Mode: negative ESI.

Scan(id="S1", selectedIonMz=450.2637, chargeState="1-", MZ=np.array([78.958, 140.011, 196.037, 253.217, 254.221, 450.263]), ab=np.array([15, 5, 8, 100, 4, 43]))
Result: Lipid: LPE 16:1 (C21H42NO7P, [M-H]-). RT 8.8 min. CE 40.
Annotated peaks: 450.263: C21H41NO7P- (precursor) | 196.037: C5H11NO5P- | 140.011: C2H7NO4P- | 78.958: O3P-

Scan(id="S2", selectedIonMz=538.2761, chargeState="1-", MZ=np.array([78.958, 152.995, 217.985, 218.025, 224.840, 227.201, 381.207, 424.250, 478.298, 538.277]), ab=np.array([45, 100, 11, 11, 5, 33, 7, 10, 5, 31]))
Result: Composition C24H45NO10P-; not identified further. RT 8.8 min. CE 40.
Annotated peaks: 538.277: C24H45NO10P- (precursor) | 227.201: C14H27O2- | 217.985: C6H5NO6P- | 152.995: C3H6O5P- | 78.958: O3P-

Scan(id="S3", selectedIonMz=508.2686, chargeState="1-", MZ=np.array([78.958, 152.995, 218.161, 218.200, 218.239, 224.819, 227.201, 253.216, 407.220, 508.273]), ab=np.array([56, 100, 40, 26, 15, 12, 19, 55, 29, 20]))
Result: Composition C23H43NO9P-; not identified further. Likely class: Glycerophospholipids. RT 8.9 min. CE 40.
Annotated peaks: 253.216: C16H29O2- | 227.201: C14H27O2- | 152.995: C3H6O5P- | 78.958: O3P-

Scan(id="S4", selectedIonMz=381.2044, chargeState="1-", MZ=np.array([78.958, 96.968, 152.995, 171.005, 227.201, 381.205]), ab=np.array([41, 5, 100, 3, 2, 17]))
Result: Composition C17H34O7P-; not identified further. Likely class: Glycerophospholipids. RT 8.7 min. CE 40.
Annotated peaks: 381.205: C17H34O7P- (precursor) | 152.995: C3H6O5P- | 96.968: H2O4P- | 78.958: O3P-

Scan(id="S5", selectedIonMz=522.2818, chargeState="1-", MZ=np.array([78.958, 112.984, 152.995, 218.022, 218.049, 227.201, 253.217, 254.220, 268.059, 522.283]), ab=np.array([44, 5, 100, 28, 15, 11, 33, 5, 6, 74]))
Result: Lipid LPS 18:1 (C24H46NO9P, [M-H]-); chains and positions are not fixed. RT 8.7 min. CE 40.
Annotated peaks: 522.283: C24H45NO9P- (precursor) | 253.217: C16H29O2- | 227.201: C14H27O2- | 218.022: C7H9NO5P- | 152.995: C3H6O5P- | 78.958: O3P-

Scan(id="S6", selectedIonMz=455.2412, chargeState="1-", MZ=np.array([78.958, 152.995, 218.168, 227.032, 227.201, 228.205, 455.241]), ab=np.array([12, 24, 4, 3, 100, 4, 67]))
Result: Fragments are those of a lysophosphatidylglycerol. Mass fits LPG 14:0, C20H41O9P, as [M-H]-. RT 8.9 min. CE 40.
Annotated peaks: 455.241: C20H40O9P- (precursor) | 227.201: C14H27O2- | 152.995: C3H6O5P- | 78.958: O3P-

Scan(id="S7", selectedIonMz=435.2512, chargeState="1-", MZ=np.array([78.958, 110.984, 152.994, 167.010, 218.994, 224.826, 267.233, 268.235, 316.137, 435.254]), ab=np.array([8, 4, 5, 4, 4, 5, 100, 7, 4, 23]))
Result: Lipid LPA 18:1 (C21H41O7P, [M-H]-); chains and positions are not fixed. RT 8.8 min. CE 40.
Annotated peaks: 435.254: C21H40O7P- (precursor) | 267.233: C17H31O2- | 167.010: C4H8O5P- | 152.994: C3H6O5P- | 78.958: O3P-

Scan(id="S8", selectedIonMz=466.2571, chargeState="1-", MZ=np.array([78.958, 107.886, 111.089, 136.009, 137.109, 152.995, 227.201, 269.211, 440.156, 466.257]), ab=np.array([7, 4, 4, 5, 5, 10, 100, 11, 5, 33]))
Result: Ion C21H41NO8P-, likely [M-H]- of C21H42NO8P; structure open. Likely class: Glycerophospholipids. RT 8.8 min. CE 40.
Annotated peaks: 466.257: C21H41NO8P- (precursor) | 269.211: C16H29O3- | 227.201: C14H27O2- | 152.995: C3H6O5P- | 78.958: O3P-

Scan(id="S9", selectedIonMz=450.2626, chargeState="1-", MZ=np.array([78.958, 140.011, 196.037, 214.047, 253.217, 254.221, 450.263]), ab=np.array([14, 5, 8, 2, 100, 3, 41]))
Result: Fragments are those of a lysophosphatidylethanolamine. Mass fits LPE 16:1, C21H42NO7P, as [M-H]-. RT 8.9 min. CE 40.
Annotated peaks: 450.263: C21H41NO7P- (precursor) | 196.037: C5H11NO5P- | 140.011: C2H7NO4P- | 78.958: O3P-

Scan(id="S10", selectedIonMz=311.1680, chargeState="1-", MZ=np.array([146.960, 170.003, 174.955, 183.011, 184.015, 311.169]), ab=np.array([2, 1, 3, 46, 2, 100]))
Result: Ion C17H27O3S-, likely [M-H]- of C17H28O3S; structure open. RT 8.7 min. CE 40.
Possible structures for C17H28O3S [M-H]- (probability): 4-undecan-3-ylbenzenesulfonic acid, CCCCCCCCC(CC)c1ccc(S(=O)(=O)O)cc1: 0.13 | 4-undecan-6-ylbenzenesulfonic acid, CCCCCC(CCCCC)c1ccc(S(=O)(=O)O)cc1: 0.11 | C11-LAS, CCCCCCC(CCCC)c1ccc(S(=O)(=O)O)cc1: 0.07 | 4-undecan-2-ylbenzenesulfonic acid, CCCCCCCCCC(C)c1ccc(S(=O)(=O)O)cc1: 0.07 | not listed: 0.62
Annotated peaks: 311.169: C17H27O3S- (precursor) | 183.011: C8H7O3S-

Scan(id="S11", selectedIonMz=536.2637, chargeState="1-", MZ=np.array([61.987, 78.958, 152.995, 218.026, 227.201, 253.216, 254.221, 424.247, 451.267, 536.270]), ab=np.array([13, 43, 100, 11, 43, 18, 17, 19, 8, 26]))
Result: Composition C24H43NO10P-; not identified further. Likely class: Glycerophospholipids. RT 8.7 min. CE 40.
Annotated peaks: 253.216: C16H29O2- | 227.201: C14H27O2- | 152.995: C3H6O5P- | 78.958: O3P-

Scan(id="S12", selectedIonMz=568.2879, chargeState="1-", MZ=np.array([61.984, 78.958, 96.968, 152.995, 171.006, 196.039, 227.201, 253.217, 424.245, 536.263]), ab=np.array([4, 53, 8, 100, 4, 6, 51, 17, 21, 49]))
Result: Composition C25H47NO11P-; not identified further. Likely class: Glycerophospholipids. RT 8.9 min. CE 40.
Annotated peaks: 424.245: C19H39NO7P- | 253.217: C16H29O2- | 227.201: C14H27O2- | 152.995: C3H6O5P- | 96.968: H2O4P- | 78.958: O3P-

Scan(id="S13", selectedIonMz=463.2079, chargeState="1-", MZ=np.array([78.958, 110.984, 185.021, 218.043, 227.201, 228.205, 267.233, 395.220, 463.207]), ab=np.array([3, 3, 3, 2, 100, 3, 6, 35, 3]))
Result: Ion C19H37NaO9P-, likely [M-H+HCOONa]- of C18H37O7P; structure open. Likely class: Glycerophospholipids. This ion alone may not settle the call. RT 8.9 min. CE 40.
Annotated peaks: 463.207: C19H37NaO9P- (precursor) | 395.220: C18H36O7P- (loss of CHNaO2) | 227.201: C14H27O2-

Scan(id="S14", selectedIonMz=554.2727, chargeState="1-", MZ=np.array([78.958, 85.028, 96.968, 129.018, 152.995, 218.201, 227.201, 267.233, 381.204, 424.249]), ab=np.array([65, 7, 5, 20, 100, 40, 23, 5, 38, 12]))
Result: Composition C24H45NO11P-; not identified further. Likely class: Glycerophospholipids. RT 8.9 min. CE 40.
Annotated peaks: 381.204: C17H34O7P- | 227.201: C14H27O2- | 152.995: C3H6O5P- | 129.018: C5H5O4- | 96.968: H2O4P- | 85.028: C4H5O2- | 78.958: O3P-

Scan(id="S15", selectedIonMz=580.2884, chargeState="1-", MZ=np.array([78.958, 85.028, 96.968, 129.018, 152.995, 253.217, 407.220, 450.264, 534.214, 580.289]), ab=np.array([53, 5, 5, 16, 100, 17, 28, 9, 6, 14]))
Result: Ion C26H47NO11P-, likely [M-H]- of C26H48NO11P; structure open. Likely class: Glycerophospholipids. RT 8.7 min. CE 40.
Annotated peaks: 580.289: C26H47NO11P- (precursor) | 407.220: C19H36O7P- | 253.217: C16H29O2- | 152.995: C3H6O5P- | 129.018: C5H5O4- | 96.968: H2O4P- | 85.028: C4H5O2- | 78.958: O3P-

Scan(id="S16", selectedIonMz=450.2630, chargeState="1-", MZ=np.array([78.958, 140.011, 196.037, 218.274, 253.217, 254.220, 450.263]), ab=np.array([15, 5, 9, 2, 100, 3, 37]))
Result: [M-H]- of LPE 16:1, C21H42NO7P (rule-based lipid annotation). RT 8.7 min. CE 40.
Annotated peaks: 450.263: C21H41NO7P- (precursor) | 196.037: C5H11NO5P- | 140.011: C2H7NO4P- | 78.958: O3P-

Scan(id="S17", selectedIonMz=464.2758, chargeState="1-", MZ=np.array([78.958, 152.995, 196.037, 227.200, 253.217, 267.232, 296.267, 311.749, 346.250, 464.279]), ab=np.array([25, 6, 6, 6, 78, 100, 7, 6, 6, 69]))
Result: LPE 17:1, C22H44NO7P, [M-H]-; lysophosphatidylethanolamine by its class-specific fragments. Double-bond position and branching are not determined. RT 8.7 min. CE 40.
Annotated peaks: 464.279: C22H43NO7P- (precursor) | 346.250: C18H37NO3P- | 267.232: C17H31O2- | 227.200: C14H27O2- | 196.037: C5H11NO5P- | 152.995: C3H6O5P- | 78.958: O3P-

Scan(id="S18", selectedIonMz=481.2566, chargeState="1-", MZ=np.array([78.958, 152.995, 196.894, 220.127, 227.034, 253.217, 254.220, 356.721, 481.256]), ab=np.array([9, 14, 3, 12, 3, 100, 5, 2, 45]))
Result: Composition C22H42O9P-; not identified further. Likely class: Glycerophospholipids. RT 8.7 min. CE 40.
Annotated peaks: 481.256: C22H42O9P- (precursor) | 253.217: C16H29O2- | 152.995: C3H6O5P- | 78.958: O3P-

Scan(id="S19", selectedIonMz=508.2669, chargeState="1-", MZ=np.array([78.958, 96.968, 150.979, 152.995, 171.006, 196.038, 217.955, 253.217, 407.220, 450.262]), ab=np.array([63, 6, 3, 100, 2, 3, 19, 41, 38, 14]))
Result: Composition C23H43NO9P-; not identified further. Likely class: Glycerophospholipids. RT 8.8 min. CE 40.
Annotated peaks: 450.262: C21H41NO7P- (loss of C2H2O2) | 152.995: C3H6O5P- | 96.968: H2O4P- | 78.958: O3P-

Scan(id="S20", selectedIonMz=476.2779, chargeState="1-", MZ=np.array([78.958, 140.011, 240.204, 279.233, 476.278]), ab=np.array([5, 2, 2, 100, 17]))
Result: Level 3: LPE 18:2 | C23H44NO7P | [M-H]-. RT 8.8 min. CE 40.
Annotated peaks: 476.278: C23H43NO7P- (precursor) | 279.233: C18H31O2- | 78.958: O3P-

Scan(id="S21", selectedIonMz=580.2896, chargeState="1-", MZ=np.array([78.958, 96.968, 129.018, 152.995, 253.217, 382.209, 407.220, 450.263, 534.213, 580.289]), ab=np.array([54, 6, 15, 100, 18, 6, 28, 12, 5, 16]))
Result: Ion C26H47NO11P-, likely [M-H]- of C26H48NO11P; structure open. Likely class: Glycerophospholipids. RT 8.7 min. CE 40.
Annotated peaks: 580.289: C26H47NO11P- (precursor) | 407.220: C19H36O7P- | 152.995: C3H6O5P- | 129.018: C5H5O4- | 96.968: H2O4P- | 78.958: O3P-

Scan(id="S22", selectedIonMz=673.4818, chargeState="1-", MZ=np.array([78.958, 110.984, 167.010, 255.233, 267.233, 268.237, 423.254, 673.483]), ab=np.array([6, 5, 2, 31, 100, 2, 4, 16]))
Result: Ion C37H70O8P-, likely [M-H]- of C37H71O8P; structure open. Likely class: Glycerophospholipids. RT 8.7 min. CE 40.
Possible structures for C37H71O8P [M-H]- (probability): CCCCCCCC=CCCCCCCCC(=O)OC(COC(=O)CCCCCCCCCCCCCCC)COP(=O)(O)OC: 0.16 | not listed: 0.84
Annotated peaks: 673.483: C37H70O8P- (precursor) | 267.233: C17H31O2- | 255.233: C16H31O2- | 110.984: CH4O4P- | 78.958: O3P-

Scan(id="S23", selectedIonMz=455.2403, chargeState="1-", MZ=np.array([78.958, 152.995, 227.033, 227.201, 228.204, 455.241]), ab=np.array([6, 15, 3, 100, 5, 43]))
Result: Fragments are those of a lysophosphatidylglycerol. Mass fits LPG 14:0, C20H41O9P, as [M-H]-. RT 8.7 min. CE 40.
Annotated peaks: 455.241: C20H40O9P- (precursor) | 227.201: C14H27O2- | 152.995: C3H6O5P- | 78.958: O3P-

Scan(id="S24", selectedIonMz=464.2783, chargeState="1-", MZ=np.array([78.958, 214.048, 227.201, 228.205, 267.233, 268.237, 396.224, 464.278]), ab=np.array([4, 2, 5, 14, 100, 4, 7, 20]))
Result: Level 3: LPE 17:1 | C22H44NO7P | [M-H]-. RT 9.0 min. CE 40.
Annotated peaks: 464.278: C22H43NO7P- (precursor) | 227.201: C14H27O2- | 78.958: O3P-

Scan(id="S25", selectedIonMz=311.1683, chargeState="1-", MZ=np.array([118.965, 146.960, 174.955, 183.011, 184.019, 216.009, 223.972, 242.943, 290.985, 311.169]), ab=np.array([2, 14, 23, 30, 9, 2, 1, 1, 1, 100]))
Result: Ion C17H27O3S-, likely [M-H]- of C17H28O3S; structure open. Likely class: Benzene and substituted derivatives. RT 8.9 min. CE 40.
Possible structures for C17H28O3S [M-H]- (probability): 4-undecan-3-ylbenzenesulfonic acid, CCCCCCCCC(CC)c1ccc(S(=O)(=O)O)cc1: 0.12 | 4-undecan-6-ylbenzenesulfonic acid, CCCCCC(CCCCC)c1ccc(S(=O)(=O)O)cc1: 0.11 | 4-undecan-2-ylbenzenesulfonic acid, CCCCCCCCCC(C)c1ccc(S(=O)(=O)O)cc1: 0.06 | C11-LAS, CCCCCCC(CCCC)c1ccc(S(=O)(=O)O)cc1: 0.05 | not listed: 0.66
Annotated peaks: 311.169: C17H27O3S- (precursor) | 184.019: C8H8O3S-• | 183.011: C8H7O3S-

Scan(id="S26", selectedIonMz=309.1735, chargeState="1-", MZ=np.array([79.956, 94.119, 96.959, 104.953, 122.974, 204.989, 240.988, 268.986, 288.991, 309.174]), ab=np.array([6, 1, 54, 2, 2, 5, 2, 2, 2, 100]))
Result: Composition C14H29O5S-; not identified further. Likely class: Organic sulfuric acids and derivatives. RT 8.7 min. CE 40.
Annotated peaks: 309.174: C14H29O5S- (precursor) | 122.974: C2H3O4S- | 96.959: HO4S-

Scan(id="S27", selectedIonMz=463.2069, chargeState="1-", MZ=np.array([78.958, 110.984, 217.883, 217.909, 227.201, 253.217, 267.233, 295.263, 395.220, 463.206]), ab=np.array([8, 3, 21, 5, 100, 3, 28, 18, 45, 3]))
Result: Ion C19H37NaO9P-, likely [M-H+HCOONa]- of C18H37O7P; structure open. Likely class: Glycerophospholipids. This ion alone may not settle the call. RT 8.8 min. CE 40.
Annotated peaks: 463.206: C19H37NaO9P- (precursor) | 395.220: C18H36O7P- (loss of CHNaO2) | 227.201: C14H27O2- | 78.958: O3P-

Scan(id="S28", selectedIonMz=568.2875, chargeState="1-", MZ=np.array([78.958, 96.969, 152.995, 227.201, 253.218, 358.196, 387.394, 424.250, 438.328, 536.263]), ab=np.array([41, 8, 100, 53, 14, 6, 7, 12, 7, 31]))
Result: Composition C25H47NO11P-; not identified further. Likely class: Glycerophospholipids. RT 8.7 min. CE 40.
Annotated peaks: 358.196: C14H33NO7P- | 227.201: C14H27O2- | 152.995: C3H6O5P- | 96.969: H2O4P- | 78.958: O3P-

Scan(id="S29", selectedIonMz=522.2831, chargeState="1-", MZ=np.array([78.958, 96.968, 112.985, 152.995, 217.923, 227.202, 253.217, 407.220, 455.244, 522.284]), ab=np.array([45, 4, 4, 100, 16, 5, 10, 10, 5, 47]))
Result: Composition C24H45NO9P-; not identified further. Likely class: Glycerophospholipids. RT 8.9 min. CE 40.
Annotated peaks: 522.284: C24H45NO9P- (precursor) | 253.217: C16H29O2- | 152.995: C3H6O5P- | 78.958: O3P-

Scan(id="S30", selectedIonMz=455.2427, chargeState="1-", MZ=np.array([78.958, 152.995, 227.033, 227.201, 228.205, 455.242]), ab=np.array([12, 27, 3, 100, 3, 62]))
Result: Fragments are those of a lysophosphatidylglycerol. Mass fits LPG 14:0, C20H41O9P, as [M-H]-. RT 8.8 min. CE 40.
Annotated peaks: 455.242: C20H40O9P- (precursor) | 227.201: C14H27O2- | 152.995: C3H6O5P- | 78.958: O3P-

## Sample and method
Organism or sample type: Edwardsiella tarda
Mass spectrometer: Agilent 6470A
Sample: medium: M9 minimal medium; time: 5 h; strain: ATCC 15947; material: Bacterial cells; treatment: exogenous L-arginine; sample source: Wild-type
Title: Impact of Exogenous Arginine Addition on the Bacterial Metabolome
Accession: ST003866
